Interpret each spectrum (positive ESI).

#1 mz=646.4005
215.1277/10000 C11H19O4+
89.0596/2737 C4H9O2+
133.0858/1512
259.1535/1448 C13H23O5+
303.1792/992 C15H27O6+
125.0960/664 C8H13O+
97.1011/553 C7H13+
216.1312/492
347.2064/386
177.1120/365
197.1168/307
87.0440/271
241.1430/227
99.0440/215
67.0545/187
73.0286/178
107.0854/177
55.0546/170
83.0856/167
189.1118/154
391.2329/136
81.0699/122
What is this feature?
Likely formula C29H56O14 ([M+NH4]+, ion C29H60NO14+). (p = 0.99). RT = 4.1 min.
Ranked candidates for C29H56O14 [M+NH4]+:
  O=C(O)CCCCCCCC(=O)OCCOCCOCCOCCOCCOCCOCCOCCOCCOCCO (in silico): 0.16
  not listed: 0.84

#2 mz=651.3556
651.3558/10000 C29H56NaO14+ precursor
89.0597/4465 C4H9O2+
133.0858/2119
87.0441/1622 C4H7O2+
429.2313/1571 C18H37O11+
172.9426/1443
411.2204/1428 C18H35O10+
103.0389/1201 C4H7O3+
190.9530/1064
412.2237/936
545.2090/868
195.9582/768
546.2106/686
393.2093/672 C16H34NaO9+
509.1885/602
447.2423/594 C18H39O12+
430.2337/566
636.0059/563
73.0285/514 C3H5O2+
213.9689/493
527.1976/462
81.0699/461 C6H9+
What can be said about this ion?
Likely formula C29H56O14 ([M+Na]+, ion C29H56NaO14+). Another ion of the same compound would help confirm this. (p = 0.92). RT = 4.1 min

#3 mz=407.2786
149.0961/10000 C10H13O+
353.2472/3032 C24H33O2+ loss of 3 H2O
150.0994/2292
89.0596/1969
107.0854/1819 C8H11+
79.0543/1470 C6H7+
307.2410/1041 C23H31+
335.2355/977 C24H31O+ loss of H8O4
131.0854/924 C10H11+
133.1010/891
229.1334/871
209.1164/844 C12H17O3+
325.2514/836 C23H33O+ loss of CH6O4
133.0856/814
301.1541/814
269.1384/793 C14H21O5+
95.0854/782 C7H11+
371.2580/739 C24H35O3+ loss of 2 H2O
145.1010/732 C11H13+
93.0697/712 C7H9+
197.1320/690 C15H17+
73.0651/664 C4H9O+
Annotation?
Likely formula C24H38O5 ([M+H]+, ion C24H39O5+). (p = 0.97). RT = 4.1 min.
Ranked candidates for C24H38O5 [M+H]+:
  3-alpha-7-beta-12-keto, CC(CCC(=O)O)C1CCC2C3C(O)CC4CC(O)CCC4(C)C3CC(=O)C12C: 0.08
  3alpha,12beta-Dihydroxy-11-oxo-5beta-cholan-24-oic Acid, CC(CCC(=O)O)C1CCC2C3CCC4CC(O)CCC4(C)C3C(=O)C(O)C12C: 0.06
  CC(CCC(=O)O)C1CC(=O)C2C3CCC4CC(O)CCC4(C)C3CC(O)C12C: 0.03
  not listed: 0.83

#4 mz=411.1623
411.1610/10000 C18H28NaO9+ precursor
149.0960/6348 C10H13O+
351.1412/4561 C16H24NaO7+ loss of C2H4O2
291.1197/3586 C14H20NaO5+
107.0854/1595 C8H11+
79.0544/1174 C6H7+
231.0993/1159 C12H16NaO3+
85.0285/1136 C4H5O2+
89.0596/1103 C4H9O2+
131.0858/832 C10H11+
93.0698/811 C7H9+
81.0699/762 C6H9+
351.2127/713
209.1164/691 C12H17O3+
95.0852/677 C7H11+
352.1431/607
105.0696/565 C8H9+
133.0854/546
109.1009/540 C8H13+
121.0647/532 C8H9O+
121.1006/500 C9H13+
370.8796/492
Which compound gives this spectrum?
Likely formula C18H28O9 ([M+Na]+, ion C18H28NaO9+). (p = 0.92). RT = 4.1 min

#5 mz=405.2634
351.2317/10000 C24H31O2+ loss of 3 H2O
369.2422/9858 C24H33O3+ loss of 2 H2O
323.2364/9614 C23H31O+ loss of CH6O4
341.2476/9189 C23H33O2+ loss of CH2O2 + H2O
387.2529/8154 C24H35O4+ loss of H2O
149.0960/8018 C10H13O+
145.1010/5137 C11H13+
159.1167/4531 C12H15+
305.2255/4443 C23H29+
229.1588/4119 C16H21O+
197.1323/3853 C15H17+
333.2206/3694
107.0854/3677 C8H11+
161.1324/3459 C12H17+
209.1326/3115 C16H17+
199.1478/2781 C15H19+
157.1012/2644 C12H13+
147.1167/2634 C11H15+
175.1115/2529
119.0855/2368 C9H11+
243.1377/2358 C16H19O2+
211.1481/2169 C16H19+
What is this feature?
Formula C24H36O5, ion [M+H]+. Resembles 3a-7,12-diketo-cholanic-acid (CC(CCC(=O)O)C1CCC2C3C(=O)CC4CC(O)CCC4(C)C3CC(=O)C12C) but not peak for peak; possibly an isomer. RT = 4.1 min

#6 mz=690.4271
215.1278/10000 C11H19O4+
89.0597/3579 C4H9O2+
133.0858/1833
259.1534/1619 C13H23O5+
303.1793/1067 C15H27O6+
125.0958/685 C8H13O+
97.1011/572 C7H13+
216.1309/568
177.1119/508 C8H17O4+
87.0440/456 C4H7O2+
347.2063/438 C17H31O7+
241.1437/292
197.1169/269
107.0851/228
99.0440/222
73.0285/212
189.1120/184
55.0546/184
83.0855/177
79.0542/166
71.0494/166
81.0699/162
Best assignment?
Likely formula C31H60O15 ([M+NH4]+, ion C31H64NO15+). (p = 0.97). RT = 4.2 min.
Ranked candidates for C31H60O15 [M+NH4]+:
  O=C(O)CCCCCCCC(=O)OCCOCCOCCOCCOCCOCCOCCOCCOCCOCCOCCO (in silico): 0.20
  not listed: 0.80

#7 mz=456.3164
131.0702/10000 C6H11O3+
59.0495/8130 C3H7O+
103.0753/1559 C5H11O2+
117.0909/751 C6H13O2+
89.0597/381
189.1117/377
447.3466/352
132.0735/229
115.0753/227
175.1327/207
85.0649/193
456.3170/192 C21H46NO9+ precursor
57.0339/188
133.0857/170
87.0439/134
81.0698/132
86.0965/129
73.0285/127
60.0529/127
107.0854/121
448.3501/103
What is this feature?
Likely formula C21H42O9 ([M+NH4]+, ion C21H46NO9+). Class: Organooxygen compounds. (p = 0.99). RT = 4.2 min.
Ranked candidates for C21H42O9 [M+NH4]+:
  CC(O)COC(C)COC(C)COC(C)COC(C)COC(C)COC(C)C(=O)O (in silico): 0.15
  CC(O)COC(C)COC(C)COC(C)COC(C)COC(C)COCCC(=O)O: 0.05
  not listed: 0.80

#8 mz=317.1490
229.1334/10000 C14H17N2O+ loss of C3H4O3
289.1539/5400 C16H21N2O3+ loss of CO
257.1279/4604 C15H17N2O2+ loss of C2H4O2
271.1435/4421 C16H19N2O2+ loss of CH2O2
299.1380/3708 C17H19N2O3+ loss of H2O
255.1488/1259 C16H19N2O+ loss of CH2O3
317.1489/1033 C17H21N2O4+ precursor
152.0705/943 C8H10NO2+
230.1367/711
213.2042/562
290.1569/484
134.0598/440 C8H8NO+
243.1489/404 C15H19N2O+ loss of C2H2O3
258.1312/365
272.1491/362
300.1415/323
174.0910/320
188.1067/307
261.1593/273
201.1384/244
253.1326/173
212.2008/143
Which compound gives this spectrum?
Likely formula C17H20N2O4 ([M+H]+, ion C17H21N2O4+). Class: Tetrapyrroles and derivatives. (p = 0.86). RT = 4.2 min.
Ranked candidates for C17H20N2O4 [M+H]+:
  CCC1=C(C)C(=O)NC1=Cc1[nH]c(C=O)c(CCC(=O)O)c1C (in silico): 0.11
  CCC1=C(C)C(=Cc2[nH]c(C=O)c(CCC(=O)O)c2C)NC1=O (in silico): 0.05
  not listed: 0.84

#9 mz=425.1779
365.1567/10000 C17H26NaO7+ loss of C2H4O2
425.1774/9883 C19H30NaO9+ precursor
305.1350/6255 C15H22NaO5+
163.1116/3237 C11H15O+
353.2475/1737
371.2576/1660
223.1325/1610 C13H19O3+
145.1010/1493 C11H13+
335.2362/1032
121.1010/993 C9H13+
366.1601/916
354.2510/823
105.0697/801 C8H9+
283.1533/771 C15H23O5+
59.0495/760 C3H7O+
372.2620/743
93.0698/718 C7H9+
119.0854/636 C9H11+
245.1143/588 C13H18NaO3+
107.0854/569 C8H11+
181.1223/509 C11H17O2+
135.1166/486 C10H15+
What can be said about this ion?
Likely formula C19H30O9 ([M+Na]+, ion C19H30NaO9+). (p = 0.95). RT = 4.2 min.
Ranked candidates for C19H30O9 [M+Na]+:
  CCC(OC(C)=O)C(C)C1OC(OC(C)=O)(C(=O)OC)CC(OC(C)=O)C1C: 0.07
  CC(=O)OCC(OC(C)=O)C(OC(C)=O)C1OC(C)(C)CC(OC(C)=O)C1C: 0.05
  CCC(OC(C)=O)C(OC(C)=O)C1OC(C)(C(=O)OC)CC(OC(C)=O)C1C: 0.04
  CCC(OC(C)=O)C(OC(C)=O)C1OC(OC(C)=O)(C(=O)OC)CC(C)C1C: 0.04
  not listed: 0.80

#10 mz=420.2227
283.1533/10000 C15H23O5+
163.1116/9995 C11H15O+
223.1328/7710 C13H19O3+
145.1011/4397 C11H13+
121.1010/2375 C9H13+
93.0699/1963 C7H9+
105.0698/1749 C8H9+
121.0752/1500
89.0596/1323 C4H9O2+
119.0854/1243 C9H11+
135.1166/1190 C10H15+
215.1278/1053 C11H19O4+
107.0854/970 C8H11+
121.0647/905 C8H9O+
284.1567/844
117.0697/834 C9H9+
181.1219/831 C11H17O2+
79.0543/740 C6H7+
91.0541/723 C7H7+
133.0859/683
164.1149/640
81.0699/627 C6H9+
Best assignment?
Likely formula C19H30O9 ([M+NH4]+, ion C19H34NO9+). (p = 0.99). RT = 4.2 min.
Ranked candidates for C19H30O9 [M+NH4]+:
  CC(=O)OCC(OC(C)=O)C(OC(C)=O)C1OC(C)(C)CC(OC(C)=O)C1C: 0.07
  CCC(OC(C)=O)C(C)C1OC(OC(C)=O)(C(=O)OC)CC(OC(C)=O)C1C: 0.03
  not listed: 0.90

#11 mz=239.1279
105.0334/10000 C7H5O+
163.0753/8076 C10H11O2+ loss of C3H8O2
59.0495/7979 C3H7O+
89.0596/6255 C4H9O2+
133.0857/2142
224.1244/735
57.0339/504 C3H5O+
117.0910/437 C6H13O2+
198.0011/417
216.0109/341
123.0438/316
164.0792/312
95.0490/288
84.9598/282
95.0855/272
182.0646/270
106.0368/259
174.0903/241
91.0539/219
56.9651/211
79.0544/193
81.0699/193
Best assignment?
Likely formula C13H18O4 ([M+H]+, ion C13H19O4+). Class: Benzene and substituted derivatives. (p = 0.97). RT = 4.3 min

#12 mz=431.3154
109.1011/10000 C8H13+
89.0597/8159
395.2950/7964 C27H39O2+ loss of 2 H2O
285.1843/7427 C19H25O2+
144.0442/6787
133.0859/5410
81.0699/5171 C6H9+
413.3051/4614 C27H41O3+ loss of H2O
377.2839/4353 C27H37O+ loss of 3 H2O
95.0855/3845 C7H11+
159.1168/2625 C12H15+
119.0854/2593 C9H11+
85.0647/2292 C5H9O+
67.0545/2183 C5H7+
107.0855/2167 C8H11+
121.1009/2118 C9H13+
59.0495/2007 C3H7O+
145.1009/1815 C11H13+
133.1007/1777
123.1168/1738 C9H15+
267.1742/1737
93.0698/1689 C7H9+
Annotation?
Composition C27H43O4+; not identified further. (p = 1.00). RT = 4.3 min

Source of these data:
Organism or sample type: Homo sapiens
MS platform: Q Exactive
Study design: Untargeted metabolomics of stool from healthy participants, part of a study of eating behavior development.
Material: stool
Clinical group: healthy
Method: C18 RP-UHPLC, Q Exactive, positive mode
Extract: ethanol-water (9:1)
Data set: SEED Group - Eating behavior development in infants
